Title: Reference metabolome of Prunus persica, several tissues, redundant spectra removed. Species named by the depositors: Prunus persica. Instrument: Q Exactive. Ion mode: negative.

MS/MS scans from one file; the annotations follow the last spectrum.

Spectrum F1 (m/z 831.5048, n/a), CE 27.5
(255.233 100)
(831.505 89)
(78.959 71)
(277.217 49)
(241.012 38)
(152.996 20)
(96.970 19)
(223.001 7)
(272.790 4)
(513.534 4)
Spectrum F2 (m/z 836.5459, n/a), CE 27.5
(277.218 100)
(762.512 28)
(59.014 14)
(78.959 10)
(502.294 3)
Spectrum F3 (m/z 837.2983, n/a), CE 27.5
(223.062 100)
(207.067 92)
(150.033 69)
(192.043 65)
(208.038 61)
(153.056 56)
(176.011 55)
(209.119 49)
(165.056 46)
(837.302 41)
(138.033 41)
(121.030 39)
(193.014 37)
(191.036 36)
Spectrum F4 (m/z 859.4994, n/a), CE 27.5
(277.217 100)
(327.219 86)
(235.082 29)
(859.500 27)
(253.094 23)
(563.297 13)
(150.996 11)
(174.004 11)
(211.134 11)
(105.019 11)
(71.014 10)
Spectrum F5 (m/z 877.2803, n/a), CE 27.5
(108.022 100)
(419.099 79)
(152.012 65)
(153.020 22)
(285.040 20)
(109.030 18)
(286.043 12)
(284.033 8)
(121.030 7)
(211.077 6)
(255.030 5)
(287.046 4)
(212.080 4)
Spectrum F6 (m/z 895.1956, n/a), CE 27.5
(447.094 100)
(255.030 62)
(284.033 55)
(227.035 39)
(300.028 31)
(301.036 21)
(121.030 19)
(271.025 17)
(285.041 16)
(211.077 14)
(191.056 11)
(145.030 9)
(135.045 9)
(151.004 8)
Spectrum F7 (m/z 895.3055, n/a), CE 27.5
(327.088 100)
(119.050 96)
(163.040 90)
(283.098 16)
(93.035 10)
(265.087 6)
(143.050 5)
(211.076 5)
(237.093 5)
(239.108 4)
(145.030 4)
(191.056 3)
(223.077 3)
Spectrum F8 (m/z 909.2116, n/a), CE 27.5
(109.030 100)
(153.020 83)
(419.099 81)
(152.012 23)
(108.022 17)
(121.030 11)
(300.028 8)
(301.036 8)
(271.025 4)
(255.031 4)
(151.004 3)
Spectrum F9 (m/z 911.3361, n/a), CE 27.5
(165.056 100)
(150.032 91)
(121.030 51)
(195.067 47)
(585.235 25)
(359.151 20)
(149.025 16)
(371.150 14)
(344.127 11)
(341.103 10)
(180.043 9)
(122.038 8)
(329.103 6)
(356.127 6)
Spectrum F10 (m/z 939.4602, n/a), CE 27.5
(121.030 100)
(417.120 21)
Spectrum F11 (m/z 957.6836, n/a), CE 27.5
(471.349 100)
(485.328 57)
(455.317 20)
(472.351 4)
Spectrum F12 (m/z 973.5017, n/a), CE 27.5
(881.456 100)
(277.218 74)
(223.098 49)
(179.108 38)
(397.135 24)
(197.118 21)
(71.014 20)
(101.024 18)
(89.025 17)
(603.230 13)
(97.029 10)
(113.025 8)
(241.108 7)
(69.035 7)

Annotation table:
F1 (831.5048): [M-H]- of PI 16:0_18:3, C43H77O13P (rule-based lipid annotation).
Peak formulas, by exact mass: 78.959: O3P- | 96.970: H2O4P- | 152.996: C3H6O5P- | 223.001: C6H8O7P- | 241.012: C6H10O8P- | 255.233: C16H31O2- | 277.217: C18H29O2- | 831.505: precursor
F2 (836.5459): [M+CH3COO]- of PC 18:3_18:3, C44H76NO8P (rule-based lipid annotation). Chain lengths come from the fragments; sn-positions and double-bond positions are open.
Peak formulas, by exact mass: 59.014: C2H3O2- | 78.959: O3P- | 277.218: C18H29O2-
F3 (837.2983): Likely formula C43H50O17 ([M-H]-, ion C43H49O17-).
Chance of each structure for C43H50O17 [M-H]-: COc1cc(C(O)C(CO)Oc2c(OC)cc(C3OCC4C(c5cc(OC)c(OC(CO)C(=O)c6cc(OC)c(O)c(OC)c6)c(OC)c5)OCC34)cc2OC)ccc1O (in silico) (0.09) | COc1ccc(C(O)C(CO)Oc2c(OC)cc(C3OCC4C(c5cc(OC)c(OC(CO)C(=O)c6cc(OC)c(O)c(OC)c6)c(OC)c5)OCC34)cc2OC)cc1O (in silico) (0.04) | none of these (0.87)
Peak formulas, by exact mass: 121.030: C7H5O2- | 138.033: C7H6O3-• | 150.033: C8H6O3-• | 153.056: C8H9O3- | 165.056: C9H9O3- | 191.036: C10H7O4- | 192.043: C10H8O4-• | 193.014: C9H5O5- | 207.067: C11H11O4- | 208.038: C10H8O5-• | 209.119: C12H17O3- | 223.062: C11H11O5- | 837.302: precursor
F4 (859.4994): Unknown.
F5 (877.2803): Not annotated.
F6 (895.1956): C21H20O11, [2M-H]-: quercitrin or an isomer (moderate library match). CC1OC(Oc2c(-c3ccc(O)c(O)c3)oc3cc(O)cc(O)c3c2=O)C(O)C(O)C1O.
Peak formulas, by exact mass: 121.030: C7H5O2- | 227.035: C13H7O4- | 300.028: C15H8O7-• | 301.036: C15H9O7- | 447.094: C21H19O11-
F7 (895.3055): No confident match or formula.
F8 (909.2116): No annotation.
F9 (911.3361): Unassigned.
F10 (939.4602): No confident match or formula.
F11 (957.6836): No confident match or formula.
F12 (973.5017): The ion is C48H77O20-.
Peak formulas, by exact mass: 69.035: C4H5O- | 71.014: C3H3O2- | 89.025: C3H5O3- | 97.029: C5H5O2- | 101.024: C4H5O3- | 113.025: C5H5O3- | 179.108: C11H15O2- | 197.118: C11H17O3- | 223.098: C12H15O4- | 241.108: C12H17O5- | 277.218: C18H29O2- | 397.135: C15H25O12- | 603.230: C27H39O15- | 881.456: C45H69O17-
